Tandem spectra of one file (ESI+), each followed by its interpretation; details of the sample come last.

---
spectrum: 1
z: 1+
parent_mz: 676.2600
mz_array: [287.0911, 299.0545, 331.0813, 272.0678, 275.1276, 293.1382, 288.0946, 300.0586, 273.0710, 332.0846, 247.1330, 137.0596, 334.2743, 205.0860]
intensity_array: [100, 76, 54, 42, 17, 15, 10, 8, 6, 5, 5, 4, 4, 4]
C33H42NO14+; most likely C33H38O14 as [M+NH4]+. No structure assigned. tR 521 s.
Fragment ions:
331.0813: C17H15O7+
299.0545: C16H11O6+
293.1382: C16H21O5+
287.0911: C16H15O5+
275.1276: C16H19O4+
272.0678: C15H12O5+•
247.1330: C15H19O3+
137.0596: C8H9O2+

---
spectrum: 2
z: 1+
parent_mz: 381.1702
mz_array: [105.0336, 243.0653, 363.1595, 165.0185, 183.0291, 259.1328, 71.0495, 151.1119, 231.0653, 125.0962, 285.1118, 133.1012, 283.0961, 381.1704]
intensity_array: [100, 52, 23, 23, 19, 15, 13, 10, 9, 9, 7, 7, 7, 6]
Composition C23H25O5+; not identified further. Likely class: Benzene and substituted derivatives. tR 522 s.
Fragment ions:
381.1704: C23H25O5+ (precursor)
363.1595: C23H23O4+ (loss of H2O)
285.1118: C17H17O4+ (loss of C6H8O)
283.0961: C17H15O4+ (loss of C6H10O)
259.1328: C16H19O3+ (loss of C7H6O2)
243.0653: C14H11O4+ (loss of C9H14O)
231.0653: C13H11O4+ (loss of C10H14O)
183.0291: C8H7O5+ (loss of C15H18)
165.0185: C8H5O4+
151.1119: C10H15O+
133.1012: C10H13+
125.0962: C8H13O+
105.0336: C7H5O+
71.0495: C4H7O+

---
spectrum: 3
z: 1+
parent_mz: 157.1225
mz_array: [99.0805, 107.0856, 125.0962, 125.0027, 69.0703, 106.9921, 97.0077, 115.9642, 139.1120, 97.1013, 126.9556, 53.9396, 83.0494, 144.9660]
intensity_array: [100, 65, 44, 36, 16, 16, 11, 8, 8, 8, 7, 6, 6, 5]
Composition C9H17O2+; not identified further. tR 523 s.
Fragment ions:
139.1120: C9H15O+ (loss of H2O)
125.0962: C8H13O+ (loss of CH4O)
107.0856: C8H11+ (loss of CH6O2)
99.0805: C6H11O+ (loss of C3H6O)
97.1013: C7H13+ (loss of C2H4O2)
83.0494: C5H7O+ (loss of C4H10O)
69.0703: C5H9+ (loss of C4H8O2)

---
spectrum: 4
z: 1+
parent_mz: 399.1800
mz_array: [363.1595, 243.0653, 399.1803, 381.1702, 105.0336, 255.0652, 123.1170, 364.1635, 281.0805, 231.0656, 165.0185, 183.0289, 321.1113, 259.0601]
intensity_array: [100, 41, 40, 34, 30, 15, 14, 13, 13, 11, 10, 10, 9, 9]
Composition C23H27O6+; not identified further. Likely class: Benzene and substituted derivatives. tR 524 s.
Fragment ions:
399.1803: C23H27O6+ (precursor)
381.1702: C23H25O5+ (loss of H2O)
363.1595: C23H23O4+ (loss of 2 H2O)
321.1113: C20H17O4+ (loss of C3H10O2)
281.0805: C17H13O4+ (loss of C6H14O2)
259.0601: C14H11O5+ (loss of C9H16O)
255.0652: C15H11O4+ (loss of C8H16O2)
243.0653: C14H11O4+ (loss of C9H16O2)
231.0656: C13H11O4+ (loss of C10H16O2)
183.0289: C8H7O5+
165.0185: C8H5O4+
123.1170: C9H15+
105.0336: C7H5O+

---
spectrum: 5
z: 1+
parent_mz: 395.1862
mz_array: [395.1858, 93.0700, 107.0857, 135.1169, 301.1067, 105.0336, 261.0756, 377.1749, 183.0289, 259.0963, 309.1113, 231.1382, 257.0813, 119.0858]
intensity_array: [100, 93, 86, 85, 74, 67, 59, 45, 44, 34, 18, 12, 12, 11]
Composition C24H27O5+; not identified further. tR 524 s.
Fragment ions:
395.1858: C24H27O5+ (precursor)
377.1749: C24H25O4+ (loss of H2O)
309.1113: C19H17O4+ (loss of C5H10O)
301.1067: C17H17O5+ (loss of C7H10)
261.0756: C14H13O5+ (loss of C10H14)
259.0963: C15H15O4+ (loss of C9H12O)
257.0813: C15H13O4+ (loss of C9H14O)
231.1382: C15H19O2+ (loss of C9H8O3)
183.0289: C8H7O5+
135.1169: C10H15+
119.0858: C9H11+
107.0857: C8H11+
105.0336: C7H5O+
93.0700: C7H9+

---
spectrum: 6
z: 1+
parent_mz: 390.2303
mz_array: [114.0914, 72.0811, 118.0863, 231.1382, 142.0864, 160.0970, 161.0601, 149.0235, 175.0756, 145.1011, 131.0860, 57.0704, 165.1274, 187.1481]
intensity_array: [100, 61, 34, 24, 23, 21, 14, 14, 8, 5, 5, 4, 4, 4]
Composition C22H32NO5+; not identified further. tR 525 s.
Fragment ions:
231.1382: C15H19O2+ (loss of C7H13NO3)
187.1481: C14H19+
175.0756: C11H11O2+
165.1274: C11H17O+
161.0601: C10H9O2+
160.0970: C7H14NO3+
149.0235: C8H5O3+
145.1011: C11H13+
142.0864: C7H12NO2+
131.0860: C10H11+
118.0863: C5H12NO2+
114.0914: C6H12NO+
72.0811: C4H10N+
57.0704: C4H9+

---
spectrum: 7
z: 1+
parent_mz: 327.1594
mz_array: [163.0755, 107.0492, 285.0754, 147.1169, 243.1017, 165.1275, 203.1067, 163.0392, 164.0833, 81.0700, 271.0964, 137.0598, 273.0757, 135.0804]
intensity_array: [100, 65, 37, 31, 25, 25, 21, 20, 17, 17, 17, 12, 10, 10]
Composition C20H23O4+; not identified further. Likely class: Dibenzylbutane lignans. tR 526 s.
Fragment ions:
271.0964: C16H15O4+ (loss of C4H8)
243.1017: C15H15O3+ (loss of C5H8O)
203.1067: C13H15O2+ (loss of C7H8O2)
165.1275: C11H17O+ (loss of C9H6O3)
164.0833: C10H12O2+•
163.0755: C10H11O2+ (loss of C10H12O2)
163.0392: C9H7O3+ (loss of C11H16O)
147.1169: C11H15+ (loss of C9H8O4)
137.0598: C8H9O2+ (loss of C12H14O2)
135.0804: C9H11O+ (loss of C11H12O3)
107.0492: C7H7O+
81.0700: C6H9+

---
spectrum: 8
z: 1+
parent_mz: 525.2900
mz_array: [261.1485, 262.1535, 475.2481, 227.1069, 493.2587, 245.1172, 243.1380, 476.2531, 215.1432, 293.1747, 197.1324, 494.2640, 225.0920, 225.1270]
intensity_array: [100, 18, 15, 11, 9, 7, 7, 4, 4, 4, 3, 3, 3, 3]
No confident match or formula. tR 526 s.

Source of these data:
Mass spectrometer: Q-Exactive plus
Run type: standard
Dose: concentration level 1
Method: MS1 resolution 17K, TOP8
Material: NIH standard mixture
Study: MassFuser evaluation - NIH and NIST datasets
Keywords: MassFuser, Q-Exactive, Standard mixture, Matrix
